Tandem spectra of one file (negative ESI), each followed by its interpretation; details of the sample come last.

{"spectrum": 1, "charge": "1-", "precursorMz": 451.1975, "mz": [321.2071,407.2072,363.2173,303.1965,277.2171,259.2067,243.1750,365.1980,59.0126,87.0076,123.0444,347.1860,204.0780,186.0677,364.2212,433.1511,408.2113,69.0332,187.0752,292.0955,57.0332,185.0601], "intensity": [100,93,90,57,42,40,35,33,29,25,20,17,17,17,16,15,13,11,11,10,10,9], "ann": ["C19H29O4-","C22H31O7- (loss of CO2)","C21H31O5- (loss of C2O4)","C19H27O3-","","C18H27O-","C17H23O-","C20H29O6- (loss of C3H2O3)","","","C7H7O2-","C20H27O5-","","C12H10O2-•","","","","","","C15H16O6-•","","C12H9O2-"]}
ID: Likely formula C23H32O9 ([M-H]-, ion C23H31O9-). Confidence 0.95. CE 27.5.

{"spectrum": 2, "charge": "1-", "precursorMz": 452.2785, "mz": [255.2327,452.2782,78.9578,256.2361,196.0373,140.0108,152.9948,214.0478], "intensity": [100,26,22,10,9,5,2,2], "ann": ["C16H31O2-","precursor","","","C5H11NO5P-","C2H7NO4P-","",""]}
ID: LPE 16:0, C21H44NO7P, [M-H]-; lysophosphatidylethanolamine by its class-specific fragments. Branching and the place of the chain on the backbone are not determined. CE 27.5.

{"spectrum": 3, "charge": "1-", "precursorMz": 465.1400, "mz": [345.0977,375.1083,162.0313,190.0264,163.0392,191.0342,123.0442,135.0441,346.1011,220.0371,221.0447,327.0871,151.0391,122.0363,161.0235,209.0447,465.1407,376.1115,148.0157,357.0981,189.0186,150.0312], "intensity": [100,47,20,19,18,17,17,14,12,11,10,10,9,9,9,8,8,6,6,6,5,5], "ann": ["C18H17O7-","C19H19O8- (loss of C3H6O3)","C9H6O3-•","C10H6O4-•","C9H7O3-","C10H7O4-","C7H7O2-","","","C11H8O5-•","C11H9O5-","C18H15O6-","C8H7O3-","","C9H5O3-","C10H9O5-","precursor","","","C19H17O7-","",""]}
ID: Ion formula C22H25O11-; adduct and structure open. Confidence 1.00. CE 27.5.

{"spectrum": 4, "charge": "1-", "precursorMz": 457.2081, "mz": [281.1393,237.1492,171.1170,123.0804,193.0708,263.1289,119.0489,87.0075,201.1278,57.0331,163.0392,59.0126,282.1425,161.0447,83.0490,207.1380,189.1280,145.0280,238.1526,121.0648,111.0441,191.0558], "intensity": [100,48,26,24,19,15,13,12,8,8,8,8,8,8,7,7,6,5,5,5,5,5], "ann": ["C15H21O5-","C14H21O3-","C13H15-","","C7H13O6-","C15H19O4-","","","C14H17O-","","C9H7O3-","","","C6H9O5-","","","C13H17O-","","","","","C7H11O6-"]}
ID: Ion formula C22H33O10-; adduct and structure open. Confidence 0.96. CE 27.5.

{"spectrum": 5, "charge": "1-", "precursorMz": 465.1034, "mz": [301.0716,465.1032,331.0822,149.0234,345.0610,123.0441,230.0582,245.0821,151.0390,302.0750,421.1143,273.0773,271.0608,313.0720,121.0284,163.0391,258.0533,259.0600,228.0416,122.0361,213.0549,257.0446], "intensity": [100,22,22,21,20,15,15,12,12,10,8,6,6,5,4,4,4,3,3,3,3,3], "ann": ["C16H13O6-","precursor","C17H15O7-","C8H5O3-","C17H13O8-","","C13H10O4-•","C14H13O4-","C8H7O3-","","C20H21O10- (loss of CO2)","C15H13O5-","C15H11O5-","C17H13O6-","","C9H7O3-","","","","","",""]}
ID: Likely formula C21H22O12 ([M-H]-, ion C21H21O12-). Confidence 0.99. CE 27.5.

{"spectrum": 6, "charge": "1-", "precursorMz": 465.1037, "mz": [345.0615,167.0341,125.0234,375.0719,123.0442,327.0508,175.0392,81.0334,137.0234,165.0187,149.0236,151.0391,97.0282,317.0662,166.0266,99.0437,177.0183,197.0448,223.0241,109.0285,191.0348,193.0139], "intensity": [100,72,60,30,21,20,20,18,18,17,17,14,14,13,13,12,12,11,10,10,10,10], "ann": ["C17H13O8-","C8H7O4-","","C18H15O9- (loss of C3H6O3)","C7H7O2-","C17H11O7-","C10H7O3-","","C7H5O3-","C8H5O4-","C8H5O3-","C8H7O3-","","C16H13O7-","C8H6O4-•","","C9H5O4-","C9H9O5-","C10H7O6-","","C10H7O4-","C9H5O5-"]}
ID: C21H22O12, seen as [M-H]-. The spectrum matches Ulmoside A, O=C1c2c(cc(O)c(C3OC(CO)C(O)C(O)C3O)c2O)OC(c2ccc(O)c(O)c2)C1O (MSI level 2). Ambiguous: O=C1C(O)c2c(cc(O)c(C3OC(CO)C(O)C(O)C3O)c2O)OC1c1ccc(O)c(O)c1 fits too. CE 27.5.

{"spectrum": 7, "charge": "1-", "precursorMz": 465.1037, "mz": [301.0716,345.0612,149.0234,167.0341,123.0441,125.0233,245.0815,151.0392,331.0820,230.0582,465.1036,375.0713,175.0393,273.0766,59.0125,302.0746,163.0390,122.0362,121.0285,271.0611,137.0234,165.0184], "intensity": [100,59,41,34,33,26,24,23,21,20,18,16,15,11,10,10,10,10,9,9,8,8], "ann": ["C16H13O6-","C17H13O8-","C8H5O3-","C8H7O4-","","","C14H13O4-","C8H7O3-","C17H15O7-","C13H10O4-•","precursor","C18H15O9- (loss of C3H6O3)","C10H7O3-","C15H13O5-","","","","","C7H5O2-","C15H11O5-","C7H5O3-","C8H5O4-"]}
ID: Likely formula C21H22O12 ([M-H]-, ion C21H21O12-). Confidence 0.97. CE 27.5.

{"spectrum": 8, "charge": "1-", "precursorMz": 463.2186, "mz": [183.1383,463.2183,59.0125,165.1277,253.0928,184.1417,227.1282,87.0075,71.0126,101.0233,89.0233,113.0233,161.0448,85.0283,215.0708,187.0752,241.0861,313.1438,209.1173,73.0284,158.0363,235.0811], "intensity": [100,44,9,9,8,8,8,7,7,6,4,3,2,2,2,2,2,2,2,1,1,1], "ann": ["C11H19O2-","precursor","","C11H17O-","C9H17O8-","","C12H19O4-","","","","","","","","","","","","","","",""]}
ID: Likely formula C21H36O11 ([M-H]-, ion C21H35O11-). Confidence 0.97. CE 27.5.

{"spectrum": 9, "charge": "1-", "precursorMz": 465.1401, "mz": [345.0977,375.1086,123.0442,190.0263,465.1404,151.0392,162.0313,163.0394,220.0370,122.0362,259.0974,135.0441,59.0125,346.1006,161.0236,327.0870,121.0283,109.0288,189.0185,137.0599,71.0126,181.0497], "intensity": [100,38,32,31,29,27,23,19,18,16,15,14,12,12,12,10,10,9,8,8,8,8], "ann": ["C18H17O7-","C19H19O8- (loss of C3H6O3)","C7H7O2-","C10H6O4-•","precursor","C8H7O3-","C9H6O3-•","C9H7O3-","C11H8O5-•","","C15H15O4-","C8H7O2-","","","C9H5O3-","C18H15O6-","","C6H5O2-","","C8H9O2-","","C9H9O4-"]}
ID: Ion formula C22H25O11-; adduct and structure open. Confidence 1.00. CE 27.5.

{"spectrum": 10, "charge": "1-", "precursorMz": 445.2362, "mz": [277.2172,278.2207,78.9577,445.2359,110.9840,185.0213,167.0103,59.0125], "intensity": [100,11,7,5,5,4,3,1], "ann": ["C18H29O2-","","","precursor","","","",""]}
ID: Likely formula C22H39O7P ([M-H]-, ion C22H38O7P-). Confidence 0.98. CE 27.5.
Possible structures for C22H39O7P [M-H]- (probability): CCC=CCC=CCC=CCCCCCCCC(=O)OCC(O)COP(=O)(O)OC (in silico) (0.13); CCC=CCC=CCC=CCCCCCCCC(=O)OC(CO)COP(=O)(O)OC (in silico) (0.04); not listed (0.83)

{"spectrum": 11, "charge": "1-", "precursorMz": 465.1036, "mz": [345.0611,125.0234,167.0341,375.0720,327.0494,137.0233,123.0442,59.0126,175.0391,149.0236,97.0285,346.0655,81.0334,317.0653,99.0439,165.0184,166.0258,193.0133,109.0285,177.0184,151.0390,197.0448], "intensity": [100,41,41,30,19,14,13,12,12,11,11,11,11,10,10,10,10,9,8,8,8,7], "ann": ["C17H13O8-","","C8H7O4-","C18H15O9- (loss of C3H6O3)","","","C7H7O2-","","C10H7O3-","C8H5O3-","C5H5O2-","","","","","C8H5O4-","","C9H5O5-","C6H5O2-","C9H5O4-","","C9H9O5-"]}
ID: [M-H]- of Ulmoside A (C21H22O12); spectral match. C1(c2ccc(O)c(O)c2)Oc2cc(O)c(C3OC(CO)C(O)C(O)C3O)c(O)c2C(=O)C1O Could also be O=C1C(O)c2c(cc(O)c(C3OC(CO)C(O)C(O)C3O)c2O)OC1c1ccc(O)c(O)c1. CE 27.5.

{"spectrum": 12, "charge": "1-", "precursorMz": 447.0935, "mz": [447.0931,255.0296,284.0326,227.0345,285.0395,256.0352,59.0125,228.0382,151.0029,211.0396,286.0440,101.0233,257.0440,89.0234,183.0449,229.0498,107.0128,87.0074,327.0520,387.2023], "intensity": [100,87,81,64,25,13,13,5,3,2,2,2,2,1,1,1,1,1,1,1], "ann": ["precursor","","C15H8O6-•","C13H7O4-","C15H9O6-","","","","","","","","","","","C13H9O4-","","","",""]}
ID: Kaempferol-3-O-glucoside, C21H20O11, [M-H]-, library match (level 2). SMILES O=c1c(OC2OC(CO)C(O)C(O)C2O)c(-c2ccc(O)cc2)oc2cc(O)cc(O)c12 Regioisomers cannot be ruled out by MS2. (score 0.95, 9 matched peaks). CE 27.5.

{"spectrum": 13, "charge": "1-", "precursorMz": 449.1455, "mz": [191.0554,187.0757,275.0927,231.1022,202.0628,59.0125,215.0709,213.0915,173.0447,87.0075,85.0282,257.0818,93.0334,173.0600,201.0549,229.0867,172.0521,449.1518,231.0675,71.0125,187.0400,159.0442], "intensity": [100,54,54,33,20,20,19,15,15,13,12,10,10,10,10,9,8,8,7,7,7,6], "ann": ["C7H11O6-","C12H11O2-","C15H15O5-","C14H15O3-","C12H10O3-•","","C13H11O3-","C14H13O2-","C7H9O5-","","","C15H13O4-","","C11H9O2-","C12H9O3-","C14H13O3-","","","","","C11H7O3-","C10H7O2-"]}
ID: Likely formula C22H26O10 ([M-H]-, ion C22H25O10-). Confidence 0.99. CE 27.5.

{"spectrum": 14, "charge": "1-", "precursorMz": 449.2673, "mz": [281.2485,282.2519,449.2679,78.9578,110.9842,185.0211,59.0125,167.0106], "intensity": [100,10,6,5,4,3,3,2], "ann": ["C18H33O2-","","precursor","","","","",""]}
ID: Likely formula C22H43O7P ([M-H]-, ion C22H42O7P-). Confidence 0.99. CE 27.5.
Possible structures for C22H43O7P [M-H]- (probability): CCCCCCCCC=CCCCCCCCC(=O)OCC(O)COP(=O)(O)OC (0.47); CCCCCCCCC=CCCCCCCCC(=O)OC(CO)COP(=O)(O)OC (0.17); (2-methoxy-3-phosphonooxypropyl) (Z)-octadec-9-enoate, CCCCCCCCC=CCCCCCCCC(=O)OCC(COP(=O)(O)O)OC (0.04); not listed (0.32)

{"spectrum": 15, "charge": "1-", "precursorMz": 447.1660, "mz": [447.1657,341.1758,297.1495,359.1860,323.1658,315.1599,403.1759,173.0602,147.0443,385.1655,159.0445,429.1557,216.0791,187.0392,201.0551,174.0681,186.0681,172.0518,187.0755,189.0548,200.0832,242.0580], "intensity": [100,77,61,41,40,37,29,25,20,19,19,18,16,14,13,13,12,12,11,10,10,9], "ann": ["precursor","C21H25O4-","C19H21O3-","C21H27O5- (loss of C2O4)","C21H23O3-","C19H23O4-","C22H27O7- (loss of CO2)","C11H9O2-","C9H7O2-","C22H25O6- (loss of CH2O3)","C10H7O2-","C23H25O8- (loss of H2O)","C13H12O3-•","C11H7O3-","C12H9O3-","C11H10O2-•","C12H10O2-•","","C12H11O2-","C11H9O3-","","C14H10O4-•"]}
ID: Likely formula C23H28O9 ([M-H]-, ion C23H27O9-). Confidence 0.99. CE 27.5.

{"spectrum": 16, "charge": "1-", "precursorMz": 449.2674, "mz": [281.2485,282.2520,449.2671,78.9578,110.9842,185.0212,167.0107], "intensity": [100,12,7,5,4,3,2], "ann": ["C18H33O2-","","precursor","","","",""]}
ID: Likely formula C22H43O7P ([M-H]-, ion C22H42O7P-). Confidence 0.99. CE 27.5.
Possible structures for C22H43O7P [M-H]- (probability): CCCCCCCCC=CCCCCCCCC(=O)OCC(O)COP(=O)(O)OC (0.47); CCCCCCCCC=CCCCCCCCC(=O)OC(CO)COP(=O)(O)OC (0.17); (2-methoxy-3-phosphonooxypropyl) (Z)-octadec-9-enoate, CCCCCCCCC=CCCCCCCCC(=O)OCC(COP(=O)(O)O)OC (0.04); not listed (0.32)

{"spectrum": 17, "charge": "1-", "precursorMz": 473.3636, "mz": [473.3644,429.3735,265.1808,207.1745,430.3768,267.1971,59.0125,205.1595,305.2481,191.1439,152.9948,78.9577,413.3376,92.8956,115.0811,195.9959], "intensity": [100,16,13,6,4,3,3,2,2,2,1,1,1,1,1,1], "ann": ["precursor","C29H49O2- (loss of CO2)","C16H25O3-","C14H23O-","","C16H27O3-","","C14H21O-","C20H33O2-","C13H19O-","","","","","",""]}
ID: Ion formula C30H49O4-; adduct and structure open. Confidence 0.98. CE 27.5.

{"spectrum": 18, "charge": "1-", "precursorMz": 451.1250, "mz": [331.0822,209.0451,163.0393,191.0345,161.0236,239.0560,361.0927,123.0440,135.0442,221.0451,151.0390,451.1233,313.0715,148.0157,137.0601,181.0494,179.0346,109.0284,99.0075,71.0124,59.0124,332.0845], "intensity": [100,88,48,45,40,31,28,28,27,26,24,16,12,11,11,10,9,9,9,9,8,8], "ann": ["C17H15O7-","C10H9O5-","C9H7O3-","C10H7O4-","C9H5O3-","C11H11O6-","C18H17O8- (loss of C3H6O3)","","C8H7O2-","C11H9O5-","C8H7O3-","precursor","C17H13O6-","","C8H9O2-","","C9H7O4-","","","","",""]}
ID: Likely formula C21H24O11 ([M-H]-, ion C21H23O11-). Confidence 1.00. CE 27.5.

{"spectrum": 19, "charge": "1-", "precursorMz": 466.1980, "mz": [466.1979,152.0708,122.0601,257.1295,132.0445,269.1292,422.2091,165.0423,297.1239,133.0525,134.0602,448.1787,124.0759,298.1294,107.0363,330.1220,173.0443,215.1194,239.1177,87.0076,106.0651,94.0651], "intensity": [100,47,24,21,12,9,9,8,7,6,5,4,4,4,4,4,3,3,3,3,3,3], "ann": ["precursor","C8H10NO2-","C7H8NO-","C15H17N2O2-","C8H6NO-","C16H17N2O2-","C24H28N3O4- (loss of CO2)","C8H7NO3-•","C17H17N2O3-","C8H7NO-•","C8H8NO-","","C7H10NO-","C14H20NO6-","","","","C13H15N2O-","","","",""]}
ID: Likely formula C25H29N3O6 ([M-H]-, ion C25H28N3O6-). Confidence 0.98. CE 27.5.

{"spectrum": 20, "charge": "1-", "precursorMz": 453.1403, "mz": [173.0448,147.0442,305.0877,93.0334,155.0340,152.0106,111.0441,108.0206,59.0125,71.0126,279.1232,87.0076,137.0237,447.1157,85.0284,109.0288,148.0478,73.0282,61.9871,191.0552,153.0185,174.0479], "intensity": [100,69,38,27,19,18,16,13,10,9,8,8,5,5,5,5,5,4,4,4,4,4], "ann": ["C7H9O5-","C9H7O2-","C12H17O9-","","C7H7O4-","C7H4O4-•","","","","","C15H19O5-","","C7H5O3-","","","C6H5O2-","","","","C7H11O6-","",""]}
ID: Ion formula C21H25O11-; adduct and structure open. Confidence 0.98. CE 27.5.
